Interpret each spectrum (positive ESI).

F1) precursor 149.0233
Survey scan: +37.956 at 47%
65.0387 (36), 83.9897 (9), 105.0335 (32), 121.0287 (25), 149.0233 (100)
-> Composition C8H5O3+; not identified further. Possibly formed in the source. Observed at 604 s. Collision energy 57.
Peak formulas, by exact mass: 65.0387 = C5H5+ (C3O3 lost); 105.0335 = C7H5O+ (CO2 lost); 121.0287 = C7H5O2+ (CO lost); 149.0233 = C8H5O3+ precursor

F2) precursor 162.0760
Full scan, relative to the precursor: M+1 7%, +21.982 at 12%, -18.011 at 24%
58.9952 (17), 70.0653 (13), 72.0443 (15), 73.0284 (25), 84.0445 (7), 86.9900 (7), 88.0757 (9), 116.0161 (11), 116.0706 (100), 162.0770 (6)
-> Ion C6H12NO4+, likely [M+H]+ of C6H11NO4; structure open. Observed at 606 s. Collision energy 57.
Peak formulas, by exact mass: 70.0653 = C4H8N+ (C2H4O4 lost); 72.0443 = C3H6NO+ (C3H6O3 lost); 73.0284 = C3H5O2+ (C3H7NO2 lost); 84.0445 = C4H6NO+ (C2H6O3 lost); 88.0757 = C4H10NO+ (C2H2O3 lost); 116.0706 = C5H10NO2+ (CH2O2 lost); 162.0770 = C6H12NO4+ precursor

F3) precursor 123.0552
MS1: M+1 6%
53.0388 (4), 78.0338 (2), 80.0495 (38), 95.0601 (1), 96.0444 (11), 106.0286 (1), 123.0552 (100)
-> Neutral formula C6H6N2O ([M+H]+); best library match Nicotinamide, SMILES N=C(O)c1cccnc1. (Organoheterocyclic compounds / Pyridines and derivatives). Observed at 605 s. Collision energy 57.
Peak formulas, by exact mass: 53.0388 = C4H5+ (C2H2N2O lost); 78.0338 = C5H4N+ (CH3NO lost); 80.0495 = C5H6N+ (HNCO lost); 96.0444 = C5H6NO+ (HCN lost); 106.0286 = C6H4NO+ (NH3 lost); 123.0552 = C6H7N2O+ precursor

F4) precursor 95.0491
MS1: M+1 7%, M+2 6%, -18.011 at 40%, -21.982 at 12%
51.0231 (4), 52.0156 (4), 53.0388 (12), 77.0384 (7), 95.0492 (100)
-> Composition C6H7O+; not identified further. Possibly formed in the source. Observed at 607 s. Collision energy 57.
Peak formulas, by exact mass: 51.0231 = C4H3+ (C2H4O lost); 53.0388 = C4H5+ (C2H2O lost); 77.0384 = C6H5+ (H2O lost); 95.0492 = C6H7O+ precursor

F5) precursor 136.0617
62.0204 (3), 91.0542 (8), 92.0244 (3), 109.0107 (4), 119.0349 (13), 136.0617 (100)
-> Composition C5H6N5+; not identified further. Possibly formed in the source. Observed at 605 s. Collision energy 57.
Peak formulas, by exact mass: 92.0244 = C4H2N3+ (CH4N2 lost); 119.0349 = C5H3N4+ (NH3 lost); 136.0617 = C5H6N5+ precursor

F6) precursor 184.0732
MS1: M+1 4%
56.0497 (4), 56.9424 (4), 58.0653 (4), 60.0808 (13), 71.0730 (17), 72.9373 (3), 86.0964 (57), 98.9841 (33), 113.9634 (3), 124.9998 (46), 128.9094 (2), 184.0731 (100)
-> Composition C5H15NO4P+; not identified further. Observed at 605 s. Collision energy 57.
Peak formulas, by exact mass: 56.0497 = C3H6N+; 58.0653 = C3H8N+; 60.0808 = C3H10N+; 86.0964 = C5H12N+ (H3PO4 lost); 98.9841 = H4O4P+ (C5H11N lost); 124.9998 = C2H6O4P+ (C3H9N lost); 184.0731 = C5H15NO4P+ precursor

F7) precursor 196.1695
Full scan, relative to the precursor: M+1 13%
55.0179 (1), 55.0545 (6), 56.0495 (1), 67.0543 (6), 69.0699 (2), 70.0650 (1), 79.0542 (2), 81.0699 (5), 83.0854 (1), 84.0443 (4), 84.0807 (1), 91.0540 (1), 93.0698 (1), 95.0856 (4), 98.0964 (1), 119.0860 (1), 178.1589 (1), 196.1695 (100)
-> Ion C12H22NO+, likely [M+H]+ of C12H21NO; structure open. Observed at 608 s. Collision energy 57.
Peak formulas, by exact mass: 55.0179 = C3H3O+; 55.0545 = C4H7+; 56.0495 = C3H6N+; 67.0543 = C5H7+; 69.0699 = C5H9+; 70.0650 = C4H8N+; 79.0542 = C6H7+; 81.0699 = C6H9+; 83.0854 = C6H11+; 84.0443 = C4H6NO+; 84.0807 = C5H10N+; 91.0540 = C7H7+; 93.0698 = C7H9+; 95.0856 = C7H11+; 98.0964 = C6H12N+ (C6H10O lost); 119.0860 = C9H11+ (C3H11NO lost); 178.1589 = C12H20N+ (H2O lost); 196.1695 = C12H22NO+ precursor
Candidates for C12H21NO [M+H]+, with the chance of each: 5-[(E)-oct-1-enyl]pyrrolidin-2-one, CCCCCCC=CC1CCC(=O)N1 17%; none of these 83%

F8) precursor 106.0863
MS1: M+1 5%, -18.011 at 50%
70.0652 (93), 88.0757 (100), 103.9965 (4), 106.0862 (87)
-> Composition C4H12NO2+; not identified further. Observed at 606 s. Collision energy 57.
Peak formulas, by exact mass: 70.0652 = C4H8N+ (2 H2O lost); 88.0757 = C4H10NO+ (H2O lost); 106.0862 = C4H12NO2+ precursor
Candidates for C4H11NO2 [M+H]+, with the chance of each: Diethanolamine, OCCNCCO 14%; Threoninol, CC(O)C(N)CO 5%; 1-aminobutane-1,3-diol, CC(O)CC(N)O 5%; 3-aminobutane-1,3-diol, CC(N)(O)CCO 5%; 1-(methylamino)propane-2,2-diol, CNCC(C)(O)O 5%; none of these 66%

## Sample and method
Instrument: Thermo Q Exactive HF hybrid Orbitrap
Study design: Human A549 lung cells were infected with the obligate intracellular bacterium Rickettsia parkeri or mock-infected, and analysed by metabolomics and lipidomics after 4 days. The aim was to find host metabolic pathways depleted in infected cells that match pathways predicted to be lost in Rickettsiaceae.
Run details: run type: blank
Study: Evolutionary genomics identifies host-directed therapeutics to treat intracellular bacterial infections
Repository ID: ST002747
